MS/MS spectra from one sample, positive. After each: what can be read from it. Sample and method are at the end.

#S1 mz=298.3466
strong (>30%): 298.3466 [C20H44N+ precursor]
medium (5-30%): 74.0970 [C4H12N+]
weak (<5%): 57.0706 [C4H9+] 71.0859 [C5H11+] 72.0812 [C4H10N+] 253.1937 109.1012 211.1469 155.0856 85.1015 [C6H13+] 107.0859 199.1475 145.1006 123.1170 197.1317 81.0704 133.1009 95.0858
Identity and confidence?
Composition C20H44N+; not identified further. Confidence 1.00. Elutes at 13.0 min.

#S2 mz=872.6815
strong (>30%): 283.2628 [C18H35O2+] 297.2784 [C19H37O2+]
medium (5-30%): 74.0970 284.2663 71.0861 [C5H11+] 90.9771 298.2823 121.0647 [C8H9O+] 158.9641 95.0858 [C7H11+] 85.1017 [C6H13+] 226.9513 89.0602 149.0963 135.0806 [C9H11O+] 69.0704 [C5H9+] 81.0706 [C6H9+] 191.1795 [C14H23+]
What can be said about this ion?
Composition C49H94NO11+; not identified further. Confidence 0.91. Elutes at 12.9 min.

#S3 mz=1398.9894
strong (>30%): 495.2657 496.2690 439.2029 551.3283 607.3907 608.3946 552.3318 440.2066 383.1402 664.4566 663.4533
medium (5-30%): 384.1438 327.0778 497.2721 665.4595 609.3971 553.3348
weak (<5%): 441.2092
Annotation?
No confident match or formula. Elutes at 13.0 min.

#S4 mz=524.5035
strong (>30%): 89.0601 264.2681 [C18H34N+] 133.0858 250.2527 [C17H32N+] 74.0969 [C4H12N+] 57.0705 [C4H9+]
medium (5-30%): 71.0861 [C5H11+] 59.0498 [C3H7O+] 265.2724 85.1018 [C6H13+] 251.2557 82.0657 [C5H8N+] 252.2678 177.1120 95.0859 [C7H11+] 278.2835 327.2019 282.2787 [C18H36NO+]
Annotation?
Level 3: Cer 33:1;O2 | C33H65NO3 | [M+H]+. Elutes at 12.9 min.

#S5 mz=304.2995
strong (>30%): 304.2996 [C21H38N+ precursor] 80.0500 [C5H6N+]
medium (5-30%): 57.0706 [C4H9+]
weak (<5%): 129.9874 91.0546 [C7H7+] 71.0861 [C5H11+] 81.0533 62.9823
Best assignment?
Cetylpyridinium, CCCCCCCCCCCCCCCC[n+]1ccccc1 or a close isomer (C21H38N, [M]+). Confidence 0.90. Elutes at 12.8 min.
Chance of each structure for C21H38N [M]+: Cetylpyridinium, CCCCCCCCCCCCCCCC[n+]1ccccc1 0.90; something else 0.10

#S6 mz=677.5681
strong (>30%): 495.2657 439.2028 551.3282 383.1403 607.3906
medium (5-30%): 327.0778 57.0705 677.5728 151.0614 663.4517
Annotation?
No annotation. Elutes at 13.1 min.

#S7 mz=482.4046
strong (>30%): 89.0601 133.0858
medium (5-30%): 74.0969 283.1738 177.1119 57.0705 [C4H9+]
weak (<5%): 90.0633 134.0895
What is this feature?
Composition C25H56NO7+; not identified further. Confidence 0.95. Elutes at 12.6 min.

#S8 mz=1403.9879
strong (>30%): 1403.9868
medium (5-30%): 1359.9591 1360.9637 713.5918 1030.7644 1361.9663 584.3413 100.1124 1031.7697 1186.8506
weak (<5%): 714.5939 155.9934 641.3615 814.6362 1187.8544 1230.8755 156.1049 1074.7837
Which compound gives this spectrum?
No annotation. Elutes at 12.9 min.

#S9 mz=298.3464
strong (>30%): 298.3465 [C20H44N+ precursor]
medium (5-30%): 74.0970 [C4H12N+]
weak (<5%): 57.0707 [C4H9+] 71.0859 [C5H11+] 85.1013 [C6H13+] 253.1943 145.1012 72.0815 [C4H10N+] 255.2121 211.1479 155.0851 123.1171 73.0289 197.1319 58.0655 [C3H8N+] 173.1321 109.1012
Which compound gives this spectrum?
Composition C20H44N+; not identified further. Confidence 1.00. Elutes at 13.2 min.

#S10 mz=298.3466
strong (>30%): 298.3466 [C20H44N+ precursor]
medium (5-30%): 74.0970 [C4H12N+] 57.0705 [C4H9+]
weak (<5%): 71.0861 [C5H11+] 95.0857 133.1012 253.1943 85.1015 [C6H13+] 109.1012 69.0704 [C5H9+] 159.1163 81.0700 57.0342 121.1013 211.1476 72.0815 [C4H10N+] 255.2121 155.0855
What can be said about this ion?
Composition C20H44N+; not identified further. Confidence 1.00. Elutes at 12.9 min.

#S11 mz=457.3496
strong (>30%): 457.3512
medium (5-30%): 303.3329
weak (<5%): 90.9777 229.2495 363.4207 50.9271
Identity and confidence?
No annotation. Elutes at 13.1 min.

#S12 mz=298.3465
strong (>30%): 298.3466 [C20H44N+ precursor]
medium (5-30%): 74.0970 [C4H12N+] 216.9884 57.0706 [C4H9+]
weak (<5%): 71.0860 [C5H11+] 253.1946 133.1010 109.1013 95.0858 255.2111 85.1016 [C6H13+] 173.1321 81.0702 211.1472 121.1017 131.0853 123.1169 199.1485
Best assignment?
Composition C20H44N+; not identified further. Confidence 0.97. Elutes at 12.5 min.

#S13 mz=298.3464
strong (>30%): 298.3465 [C20H44N+ precursor]
medium (5-30%): 74.0970 [C4H12N+]
weak (<5%): 57.0705 [C4H9+] 253.1945 145.1011 71.0860 [C5H11+] 133.1009 255.2097 211.1486 173.1320 109.1013 147.1168 95.0856 131.0856 85.1014 [C6H13+] 123.1169 159.1167 161.1327
What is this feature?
Composition C20H44N+; not identified further. Class: Organonitrogen compounds. Confidence 0.96. Elutes at 12.4 min.

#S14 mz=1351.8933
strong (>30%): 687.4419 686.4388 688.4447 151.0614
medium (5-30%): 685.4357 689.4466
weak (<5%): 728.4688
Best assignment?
Not annotated. Elutes at 13.1 min.

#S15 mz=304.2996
strong (>30%): 304.2997 [C21H38N+ precursor] 80.0500 [C5H6N+]
medium (5-30%): 57.0706 [C4H9+] 91.0549 [C7H7+]
weak (<5%): 71.0860 [C5H11+] 129.9875 81.0533 62.9821
Identity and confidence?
Cetylpyridinium, CCCCCCCCCCCCCCCC[n+]1ccccc1 or a close isomer (C21H38N, [M]+). Confidence 0.91. Elutes at 12.8 min.
Chance of each structure for C21H38N [M]+: Cetylpyridinium, CCCCCCCCCCCCCCCC[n+]1ccccc1 0.91; something else 0.09

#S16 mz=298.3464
strong (>30%): 298.3464 [C20H44N+ precursor]
medium (5-30%): 74.0969 [C4H12N+]
weak (<5%): 57.0705 [C4H9+] 71.0862 [C5H11+] 109.1011 253.1952 255.2105 133.1010 145.1007 85.1016 [C6H13+] 155.0857 123.1167 72.0814 [C4H10N+] 121.1013 131.0857 197.1315 171.1165 69.0702 [C5H9+]
What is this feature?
Composition C20H44N+; not identified further. Confidence 1.00. Elutes at 12.6 min.

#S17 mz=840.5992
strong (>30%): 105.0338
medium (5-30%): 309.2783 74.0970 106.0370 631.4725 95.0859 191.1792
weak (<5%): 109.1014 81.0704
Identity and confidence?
Unknown. Elutes at 12.7 min.

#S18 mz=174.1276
strong (>30%): 174.1276 [C12H16N+ precursor]
medium (5-30%): 132.0808 [C9H10N+ loss of C3H6] 159.1042 [C11H13N+•] 118.0652 [C8H8N+ loss of C4H8] 145.0889 148.0966
weak (<5%): 73.0290 104.0707 158.0960 [C11H12N+ loss of CH4] 133.0851 119.0857 [C9H11+ loss of C3H5N] 57.0705 [C4H9+] 57.0340 106.0652 [C7H8N+ loss of C5H8] 93.0697 [C7H9+ loss of C5H7N] 158.0816 146.0942 133.1002
What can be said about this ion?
Ion C12H16N+, likely [M+H]+ of C12H15N; structure open. Confidence 0.94. Elutes at 12.6 min.
Chance of each structure for C12H15N [M+H]+: 2,2,4-Trimethyl-1,2-dihydroquinoline, CC1=CC(C)(C)Nc2ccccc21 0.39; 2,3,3a,4,5,6-hexahydro-1H-benzo[de]quinoline, c1cc2c3c(c1)NCCC3CCC2 0.03; something else 0.58

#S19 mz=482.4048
strong (>30%): 89.0601 133.0859
medium (5-30%): 74.0969 283.1744 177.1115 57.0705 [C4H9+]
weak (<5%): 90.0636 134.0892
Annotation?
Ion C25H56NO7+, likely [M+NH4]+ of C25H52O7; structure open. Confidence 0.93. Elutes at 12.9 min.
Chance of each structure for C25H52O7 [M+NH4]+: CCCCCCCCCCCCCOCCOCCOCCOCCOCCOCCO 0.21; CCCCCCCCCCCC(C)OCCOCCOCCOCCOCCOCCO (in silico) 0.12; CC(C)CCCCCCCCCCOCCOCCOCCOCCOCCOCCO 0.03; something else 0.64

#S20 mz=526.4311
strong (>30%): 89.0602 133.0860
medium (5-30%): 177.1115 74.0968 57.0704 [C4H9+] 71.0860 [C5H11+] 327.1992 90.0632
Identity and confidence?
Ion C27H60NO8+, likely [M+NH4]+ of C27H56O8; structure open. Confidence 0.95. Elutes at 13.0 min.
Chance of each structure for C27H56O8 [M+NH4]+: CCCCCCCCCCCCCOCCOCCOCCOCCOCCOCCOCCO 0.19; CCCCCCCCCCCC(C)OCCOCCOCCOCCOCCOCCOCCO (in silico) 0.10; something else 0.71

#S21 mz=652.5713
strong (>30%): 57.0705 [C4H9+] 71.0861 [C5H11+] 85.1016 [C6H13+] 74.0969 59.0498 [C3H7O+]
medium (5-30%): 89.0602 588.4951 69.0704 [C5H9+] 97.1016 [C7H13+] 83.0860 [C6H11+] 133.0859 99.1172 [C7H15+] 60.0451 95.0857 [C7H11+] 117.0910 [C6H13O2+] 86.0971 81.0704 [C6H9+] 113.1325 [C8H17+]
Annotation?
Composition C36H78NO8+; not identified further. Confidence 0.95. Elutes at 12.4 min.

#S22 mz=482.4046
strong (>30%): 89.0602 133.0861
medium (5-30%): 74.0970 283.1747 [C12H27O7+] 177.1122 57.0705 [C4H9+] 90.0635 134.0898
weak (<5%): 71.0861 [C5H11+] 87.0445 [C4H7O2+]
Which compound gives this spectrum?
Ion C25H56NO7+, likely [M+NH4]+ of C25H52O7; structure open. Confidence 0.93. Elutes at 13.2 min.
Chance of each structure for C25H52O7 [M+NH4]+: CCCCCCCCCCCCCOCCOCCOCCOCCOCCOCCO 0.21; CCCCCCCCCCCC(C)OCCOCCOCCOCCOCCOCCO (in silico) 0.12; CC(C)CCCCCCCCCCOCCOCCOCCOCCOCCOCCO 0.03; something else 0.64

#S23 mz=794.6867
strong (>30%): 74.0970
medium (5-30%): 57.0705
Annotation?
Unknown. Elutes at 12.9 min.

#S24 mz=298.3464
strong (>30%): 298.3465 [C20H44N+ precursor]
medium (5-30%): 74.0970 [C4H12N+]
weak (<5%): 57.0706 [C4H9+] 71.0862 [C5H11+] 253.1946 85.1013 [C6H13+] 109.1015 145.1006 95.0856 123.1169 159.1168 133.1013 69.0704 [C5H9+] 131.0852 121.1012 155.0855 75.1003 211.1475
What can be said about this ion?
Composition C20H44N+; not identified further. Confidence 1.00. Elutes at 12.7 min.

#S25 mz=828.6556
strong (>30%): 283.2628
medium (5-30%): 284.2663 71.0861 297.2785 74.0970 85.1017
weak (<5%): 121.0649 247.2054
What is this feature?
Unknown. Elutes at 12.8 min.

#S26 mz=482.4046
strong (>30%): 89.0602 133.0860
medium (5-30%): 74.0970 177.1117 283.1737 90.0633
weak (<5%): 57.0705 [C4H9+] 134.0885
Identity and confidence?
Ion C25H56NO7+, likely [M+NH4]+ of C25H52O7; structure open. Confidence 0.93. Elutes at 13.0 min.
Chance of each structure for C25H52O7 [M+NH4]+: CCCCCCCCCCCCCOCCOCCOCCOCCOCCOCCO 0.21; CCCCCCCCCCCC(C)OCCOCCOCCOCCOCCOCCO (in silico) 0.12; CC(C)CCCCCCCCCCOCCOCCOCCOCCOCCOCCO 0.03; something else 0.64

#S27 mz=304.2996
strong (>30%): 304.2995 [C21H38N+ precursor] 80.0500 [C5H6N+]
medium (5-30%): 57.0706 [C4H9+] 91.0547 [C7H7+]
weak (<5%): 71.0860 [C5H11+] 129.9874 191.1791 [C14H23+] 123.1163 85.1016 [C6H13+] 62.9822 81.0531 58.0656 [C3H8N+] 69.0704 [C5H9+]
What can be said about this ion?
Cetylpyridinium, CCCCCCCCCCCCCCCC[n+]1ccccc1 or a close isomer (C21H38N, [M]+). Confidence 0.90. Elutes at 12.5 min.
Chance of each structure for C21H38N [M]+: Cetylpyridinium, CCCCCCCCCCCCCCCC[n+]1ccccc1 0.90; something else 0.10

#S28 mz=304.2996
strong (>30%): 304.2996 [C21H38N+ precursor] 80.0500 [C5H6N+]
medium (5-30%): 57.0706 [C4H9+] 129.9876
weak (<5%): 71.0860 [C5H11+] 91.0545 [C7H7+] 62.9823 85.1014 [C6H13+] 81.0534
Annotation?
Cetylpyridinium, CCCCCCCCCCCCCCCC[n+]1ccccc1 or a close isomer (C21H38N, [M]+). Confidence 0.92. Elutes at 13.2 min.
Chance of each structure for C21H38N [M]+: Cetylpyridinium, CCCCCCCCCCCCCCCC[n+]1ccccc1 0.92; something else 0.08

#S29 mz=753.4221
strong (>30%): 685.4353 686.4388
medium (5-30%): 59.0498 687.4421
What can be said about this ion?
Unassigned. Elutes at 13.1 min.

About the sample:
Source given for the study: environmental samples
Instrument: Q Exactive HF
Preparation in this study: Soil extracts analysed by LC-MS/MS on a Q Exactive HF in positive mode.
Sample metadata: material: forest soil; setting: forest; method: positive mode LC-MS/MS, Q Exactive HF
Data set: Tuebingen Forest Soil Meta-Metabolome
